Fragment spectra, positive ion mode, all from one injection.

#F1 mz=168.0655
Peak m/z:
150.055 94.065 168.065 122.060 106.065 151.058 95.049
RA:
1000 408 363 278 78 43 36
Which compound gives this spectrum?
C8H10NO3+; most likely C8H9NO3 as [M+H]+. No structure assigned. Confidence 0.99. RT = 1.6 min.
Ranked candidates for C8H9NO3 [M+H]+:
- Pyridoxal, Cc1ncc(CO)c(C=O)c1O, p=0.15
- none of these, p=0.85
Annotated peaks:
- 94.065: C6H8N+ loss of C2H2O3
- 106.065: C7H8N+ loss of CH2O3
- 122.060: C7H8NO+ loss of CH2O2
- 150.055: C8H8NO2+ loss of H2O
- 168.065: precursor

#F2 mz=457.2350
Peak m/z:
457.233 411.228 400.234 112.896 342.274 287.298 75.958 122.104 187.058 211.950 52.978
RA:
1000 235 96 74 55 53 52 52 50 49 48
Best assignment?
Unknown. RT = 1.5 min

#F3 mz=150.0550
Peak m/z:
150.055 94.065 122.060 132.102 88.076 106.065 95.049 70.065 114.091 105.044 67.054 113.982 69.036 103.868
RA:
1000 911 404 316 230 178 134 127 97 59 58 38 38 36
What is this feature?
Ion formula C8H8NO2+; adduct and structure open. Confidence 1.00. RT = 1.6 min.
Ranked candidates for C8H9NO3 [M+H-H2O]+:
- Pyridoxal, Cc1ncc(CO)c(C=O)c1O, p=0.18
- none of these, p=0.82
Annotated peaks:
- 67.054: C5H7+ loss of C3HNO2
- 94.065: C6H8N+ loss of C2O2
- 95.049: C6H7O+ loss of C2HNO
- 106.065: C7H8N+ loss of CO2
- 122.060: C7H8NO+ loss of CO
- 150.055: precursor

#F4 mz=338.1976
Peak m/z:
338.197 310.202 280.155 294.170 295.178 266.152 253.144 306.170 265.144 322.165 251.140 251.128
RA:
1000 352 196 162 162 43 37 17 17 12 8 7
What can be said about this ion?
Not annotated. RT = 1.5 min

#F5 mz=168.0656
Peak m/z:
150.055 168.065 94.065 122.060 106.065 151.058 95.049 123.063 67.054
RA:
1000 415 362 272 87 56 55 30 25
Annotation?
C8H10NO3+; most likely C8H9NO3 as [M+H]+. No structure assigned. Class: Pyridines and derivatives. Confidence 0.99. RT = 1.6 min.
Ranked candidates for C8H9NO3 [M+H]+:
- Pyridoxal, Cc1ncc(CO)c(C=O)c1O, p=0.15
- none of these, p=0.85
Annotated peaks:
- 94.065: C6H8N+ loss of C2H2O3
- 95.049: C6H7O+ loss of C2H3NO2
- 106.065: C7H8N+ loss of CH2O3
- 122.060: C7H8NO+ loss of CH2O2
- 150.055: C8H8NO2+ loss of H2O
- 168.065: precursor

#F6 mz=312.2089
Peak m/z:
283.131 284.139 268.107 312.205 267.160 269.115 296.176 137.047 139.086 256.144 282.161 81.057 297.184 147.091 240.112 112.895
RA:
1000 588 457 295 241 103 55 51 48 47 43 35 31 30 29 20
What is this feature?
Unassigned. RT = 1.5 min

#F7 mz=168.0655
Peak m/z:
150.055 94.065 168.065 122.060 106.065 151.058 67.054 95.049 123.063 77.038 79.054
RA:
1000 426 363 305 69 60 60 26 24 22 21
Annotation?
C8H10NO3+; most likely C8H9NO3 as [M+H]+. No structure assigned. Class: Pyridines and derivatives. Confidence 0.99. RT = 1.7 min.
Ranked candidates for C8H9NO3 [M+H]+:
- Pyridoxal, Cc1ncc(CO)c(C=O)c1O, p=0.15
- none of these, p=0.85
Annotated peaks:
- 67.054: C5H7+
- 94.065: C6H8N+ loss of C2H2O3
- 106.065: C7H8N+ loss of CH2O3
- 122.060: C7H8NO+ loss of CH2O2
- 150.055: C8H8NO2+ loss of H2O
- 168.065: precursor

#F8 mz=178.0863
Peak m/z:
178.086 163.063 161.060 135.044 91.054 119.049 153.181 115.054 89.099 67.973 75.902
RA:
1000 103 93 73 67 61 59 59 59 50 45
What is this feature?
C10H12NO2+; most likely C10H11NO2 as [M+H]+. No structure assigned. Confidence 0.81. RT = 1.8 min.
Annotated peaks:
- 91.054: C7H7+ loss of C3H5NO2
- 115.054: C9H7+ loss of CH5NO2
- 119.049: C8H7O+ loss of C2H5NO
- 135.044: C8H7O2+ loss of C2H5N
- 161.060: C10H9O2+ loss of NH3
- 163.063: C9H9NO2+•
- 178.086: precursor

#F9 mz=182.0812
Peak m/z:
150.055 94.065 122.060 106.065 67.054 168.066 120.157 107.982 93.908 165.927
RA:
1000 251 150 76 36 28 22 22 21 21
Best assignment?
C9H12NO3+; most likely C9H11NO3 as [M+H]+. No structure assigned. Confidence 0.98. RT = 1.5 min.
Ranked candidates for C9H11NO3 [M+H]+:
- 3-hydroxy-5-(methoxymethyl)-2-methylpyridine-4-carbaldehyde, COCc1cnc(C)c(O)c1C=O, p=0.13
- 1-methoxy-6-methyl-1,3-dihydrofuro[3,4-c]pyridin-7-ol, COC1OCc2cnc(C)c(O)c21, p=0.07
- none of these, p=0.80
Annotated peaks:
- 94.065: C6H8N+ loss of C3H4O3
- 106.065: C7H8N+ loss of C2H4O3
- 122.060: C7H8NO+ loss of C2H4O2
- 150.055: C8H8NO2+ loss of CH4O

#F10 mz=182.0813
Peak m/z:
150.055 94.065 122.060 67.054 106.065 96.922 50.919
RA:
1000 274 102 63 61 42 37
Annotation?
C9H12NO3+; most likely C9H11NO3 as [M+H]+. No structure assigned. Confidence 0.98. RT = 1.7 min.
Ranked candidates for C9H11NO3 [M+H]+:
- 3-hydroxy-5-(methoxymethyl)-2-methylpyridine-4-carbaldehyde, COCc1cnc(C)c(O)c1C=O, p=0.13
- 1-methoxy-6-methyl-1,3-dihydrofuro[3,4-c]pyridin-7-ol, COC1OCc2cnc(C)c(O)c21, p=0.07
- none of these, p=0.80
Annotated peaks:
- 67.054: C5H7+
- 94.065: C6H8N+ loss of C3H4O3
- 106.065: C7H8N+ loss of C2H4O3
- 122.060: C7H8NO+ loss of C2H4O2
- 150.055: C8H8NO2+ loss of CH4O

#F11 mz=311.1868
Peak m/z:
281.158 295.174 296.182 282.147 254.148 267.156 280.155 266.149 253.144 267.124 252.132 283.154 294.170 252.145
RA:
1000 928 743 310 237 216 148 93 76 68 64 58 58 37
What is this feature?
No confident match or formula. RT = 1.5 min

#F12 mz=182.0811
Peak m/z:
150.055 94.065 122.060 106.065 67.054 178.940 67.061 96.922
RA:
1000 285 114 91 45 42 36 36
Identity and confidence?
C9H12NO3+; most likely C9H11NO3 as [M+H]+. No structure assigned. Confidence 0.98. RT = 1.6 min.
Ranked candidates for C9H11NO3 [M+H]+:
- 3-hydroxy-5-(methoxymethyl)-2-methylpyridine-4-carbaldehyde, COCc1cnc(C)c(O)c1C=O, p=0.13
- 1-methoxy-6-methyl-1,3-dihydrofuro[3,4-c]pyridin-7-ol, COC1OCc2cnc(C)c(O)c21, p=0.07
- none of these, p=0.80
Annotated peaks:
- 67.054: C5H7+
- 94.065: C6H8N+ loss of C3H4O3
- 106.065: C7H8N+ loss of C2H4O3
- 122.060: C7H8NO+ loss of C2H4O2
- 150.055: C8H8NO2+ loss of CH4O

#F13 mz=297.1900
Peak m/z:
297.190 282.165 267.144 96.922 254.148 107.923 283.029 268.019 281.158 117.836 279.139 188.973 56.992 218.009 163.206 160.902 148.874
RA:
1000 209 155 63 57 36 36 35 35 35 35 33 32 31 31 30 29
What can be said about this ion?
No annotation. RT = 1.7 min

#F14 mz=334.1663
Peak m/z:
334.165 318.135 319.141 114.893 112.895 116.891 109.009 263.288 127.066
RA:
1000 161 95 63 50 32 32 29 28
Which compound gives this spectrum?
Unknown. RT = 1.7 min

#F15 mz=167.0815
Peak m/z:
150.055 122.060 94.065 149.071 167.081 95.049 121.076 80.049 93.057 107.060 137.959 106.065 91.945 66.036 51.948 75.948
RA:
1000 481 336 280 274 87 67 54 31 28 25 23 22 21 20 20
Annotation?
C8H11N2O2+; most likely C8H10N2O2 as [M+H]+. No structure assigned. Confidence 0.76. RT = 1.8 min.
Ranked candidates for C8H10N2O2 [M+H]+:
- 5-(hydroxymethyl)-4-methanimidoyl-2-methylpyridin-3-ol, Cc1ncc(CO)c(C=N)c1O, p=0.12
- Cc1ncc(CN)c(C=O)c1O (in silico), p=0.03
- none of these, p=0.85
Annotated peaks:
- 80.049: C5H6N+ loss of C3H5NO2
- 94.065: C6H8N+ loss of C2H3NO2
- 95.049: C6H7O+ loss of C2H4N2O
- 121.076: C7H9N2+ loss of CH2O2
- 122.060: C7H8NO+ loss of CH3NO
- 149.071: C8H9N2O+ loss of H2O
- 150.055: C8H8NO2+ loss of NH3
- 167.081: precursor

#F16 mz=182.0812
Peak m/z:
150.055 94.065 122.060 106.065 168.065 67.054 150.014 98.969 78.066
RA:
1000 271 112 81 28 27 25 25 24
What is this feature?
C9H12NO3+; most likely C9H11NO3 as [M+H]+. No structure assigned. Confidence 0.98. RT = 1.6 min.
Ranked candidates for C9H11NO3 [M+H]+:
- 3-hydroxy-5-(methoxymethyl)-2-methylpyridine-4-carbaldehyde, COCc1cnc(C)c(O)c1C=O, p=0.13
- 1-methoxy-6-methyl-1,3-dihydrofuro[3,4-c]pyridin-7-ol, COC1OCc2cnc(C)c(O)c21, p=0.07
- none of these, p=0.80
Annotated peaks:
- 94.065: C6H8N+ loss of C3H4O3
- 106.065: C7H8N+ loss of C2H4O3
- 122.060: C7H8NO+ loss of C2H4O2
- 150.055: C8H8NO2+ loss of CH4O

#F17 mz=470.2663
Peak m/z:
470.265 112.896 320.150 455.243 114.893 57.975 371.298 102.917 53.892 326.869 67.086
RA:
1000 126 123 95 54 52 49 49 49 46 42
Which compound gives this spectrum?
Unknown. RT = 1.6 min

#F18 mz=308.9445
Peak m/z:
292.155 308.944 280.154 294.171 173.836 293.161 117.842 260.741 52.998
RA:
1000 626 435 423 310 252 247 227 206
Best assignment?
Unknown. RT = 1.5 min

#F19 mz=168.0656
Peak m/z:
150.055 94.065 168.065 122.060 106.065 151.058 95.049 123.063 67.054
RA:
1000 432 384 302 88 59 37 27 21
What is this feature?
Ion formula C8H10NO3+; adduct and structure open. Class: Pyridines and derivatives. Confidence 1.00. RT = 1.5 min.
Annotated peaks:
- 94.065: C6H8N+ loss of C2H2O3
- 106.065: C7H8N+ loss of CH2O3
- 122.060: C7H8NO+ loss of CH2O2
- 150.055: C8H8NO2+ loss of H2O
- 168.065: precursor

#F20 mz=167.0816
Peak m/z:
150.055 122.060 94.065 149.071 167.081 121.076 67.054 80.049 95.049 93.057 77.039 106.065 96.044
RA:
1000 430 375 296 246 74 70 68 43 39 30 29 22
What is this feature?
C8H11N2O2+; most likely C8H10N2O2 as [M+H]+. No structure assigned. Confidence 0.76. RT = 1.7 min.
Ranked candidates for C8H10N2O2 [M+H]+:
- 5-(hydroxymethyl)-4-methanimidoyl-2-methylpyridin-3-ol, Cc1ncc(CO)c(C=N)c1O, p=0.12
- Cc1ncc(CN)c(C=O)c1O (in silico), p=0.03
- none of these, p=0.85
Annotated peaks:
- 67.054: C5H7+
- 80.049: C5H6N+ loss of C3H5NO2
- 94.065: C6H8N+ loss of C2H3NO2
- 95.049: C6H7O+ loss of C2H4N2O
- 121.076: C7H9N2+ loss of CH2O2
- 122.060: C7H8NO+ loss of CH3NO
- 149.071: C8H9N2O+ loss of H2O
- 150.055: C8H8NO2+ loss of NH3
- 167.081: precursor

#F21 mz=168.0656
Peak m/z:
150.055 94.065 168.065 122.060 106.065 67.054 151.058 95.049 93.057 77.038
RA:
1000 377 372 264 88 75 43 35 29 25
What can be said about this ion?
C8H10NO3+; most likely C8H9NO3 as [M+H]+. No structure assigned. Class: Pyridines and derivatives. Confidence 0.99. RT = 1.8 min.
Annotated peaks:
- 67.054: C5H7+
- 94.065: C6H8N+ loss of C2H2O3
- 106.065: C7H8N+ loss of CH2O3
- 122.060: C7H8NO+ loss of CH2O2
- 150.055: C8H8NO2+ loss of H2O
- 168.065: precursor

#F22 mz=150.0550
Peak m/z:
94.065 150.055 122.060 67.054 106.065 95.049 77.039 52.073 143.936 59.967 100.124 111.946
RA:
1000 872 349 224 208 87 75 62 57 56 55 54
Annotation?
Ion formula C8H8NO2+; adduct and structure open. Class: Pyridines and derivatives. Confidence 1.00. RT = 1.8 min.
Annotated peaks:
- 67.054: C5H7+ loss of C3HNO2
- 77.039: C6H5+ loss of C2H3NO2
- 94.065: C6H8N+ loss of C2O2
- 95.049: C6H7O+ loss of C2HNO
- 106.065: C7H8N+ loss of CO2
- 122.060: C7H8NO+ loss of CO
- 150.055: precursor

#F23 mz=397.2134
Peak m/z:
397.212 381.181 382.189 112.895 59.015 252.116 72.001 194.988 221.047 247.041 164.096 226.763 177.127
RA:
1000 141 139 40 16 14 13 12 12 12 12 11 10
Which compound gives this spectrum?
Not annotated. RT = 1.7 min

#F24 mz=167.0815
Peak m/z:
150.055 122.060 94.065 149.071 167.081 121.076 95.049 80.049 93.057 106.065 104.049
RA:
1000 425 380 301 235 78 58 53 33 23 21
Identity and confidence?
C8H11N2O2+; most likely C8H10N2O2 as [M+H]+. No structure assigned. Confidence 0.76. RT = 1.6 min.
Ranked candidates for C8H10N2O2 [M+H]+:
- 5-(hydroxymethyl)-4-methanimidoyl-2-methylpyridin-3-ol, Cc1ncc(CO)c(C=N)c1O, p=0.12
- Cc1ncc(CN)c(C=O)c1O (in silico), p=0.03
- none of these, p=0.85
Annotated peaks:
- 80.049: C5H6N+ loss of C3H5NO2
- 94.065: C6H8N+ loss of C2H3NO2
- 95.049: C6H7O+ loss of C2H4N2O
- 121.076: C7H9N2+ loss of CH2O2
- 122.060: C7H8NO+ loss of CH3NO
- 149.071: C8H9N2O+ loss of H2O
- 150.055: C8H8NO2+ loss of NH3
- 167.081: precursor

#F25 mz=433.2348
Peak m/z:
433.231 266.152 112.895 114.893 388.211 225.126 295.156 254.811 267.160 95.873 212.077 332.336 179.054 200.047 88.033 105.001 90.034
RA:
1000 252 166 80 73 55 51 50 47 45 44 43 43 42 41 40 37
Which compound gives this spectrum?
Not annotated. RT = 1.5 min

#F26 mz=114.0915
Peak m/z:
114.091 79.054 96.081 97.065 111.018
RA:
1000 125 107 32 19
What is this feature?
C6H12NO+; most likely C6H11NO as [M+H]+. No structure assigned. Confidence 0.93. RT = 1.8 min.
Ranked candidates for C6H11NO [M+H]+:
- Caprolactam, OC1=NCCCCC1, p=0.32
- Cyclohexanone oxime, ON=C1CCCCC1, p=0.15
- none of these, p=0.53
Annotated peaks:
- 79.054: C6H7+ loss of H2O + NH3
- 96.081: C6H10N+ loss of H2O
- 97.065: C6H9O+ loss of NH3
- 114.091: precursor

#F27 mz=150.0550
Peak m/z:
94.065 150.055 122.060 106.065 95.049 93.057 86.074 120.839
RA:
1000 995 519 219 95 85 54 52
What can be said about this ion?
Ion formula C8H8NO2+; adduct and structure open. Class: Pyridines and derivatives. Confidence 1.00. RT = 1.7 min.
Annotated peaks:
- 94.065: C6H8N+ loss of C2O2
- 95.049: C6H7O+ loss of C2HNO
- 106.065: C7H8N+ loss of CO2
- 122.060: C7H8NO+ loss of CO
- 150.055: precursor

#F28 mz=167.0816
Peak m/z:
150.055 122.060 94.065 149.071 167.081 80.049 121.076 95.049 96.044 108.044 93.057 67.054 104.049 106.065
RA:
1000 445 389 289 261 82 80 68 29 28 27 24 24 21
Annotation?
C8H11N2O2+; most likely C8H10N2O2 as [M+H]+. No structure assigned. Confidence 0.76. RT = 1.4 min.
Ranked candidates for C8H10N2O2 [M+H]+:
- 5-(hydroxymethyl)-4-methanimidoyl-2-methylpyridin-3-ol, Cc1ncc(CO)c(C=N)c1O, p=0.12
- Cc1ncc(CN)c(C=O)c1O (in silico), p=0.03
- none of these, p=0.85
Annotated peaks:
- 80.049: C5H6N+ loss of C3H5NO2
- 94.065: C6H8N+ loss of C2H3NO2
- 95.049: C6H7O+ loss of C2H4N2O
- 121.076: C7H9N2+ loss of CH2O2
- 122.060: C7H8NO+ loss of CH3NO
- 149.071: C8H9N2O+ loss of H2O
- 150.055: C8H8NO2+ loss of NH3
- 167.081: precursor

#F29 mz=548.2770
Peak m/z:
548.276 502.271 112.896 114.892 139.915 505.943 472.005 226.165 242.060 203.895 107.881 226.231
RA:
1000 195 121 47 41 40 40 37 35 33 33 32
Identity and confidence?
Unassigned. RT = 1.8 min

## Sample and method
Mass spectrometer: Thermo Fusion
Method: positive ion mode
Run type: standard
Material: metabolite standards
Project: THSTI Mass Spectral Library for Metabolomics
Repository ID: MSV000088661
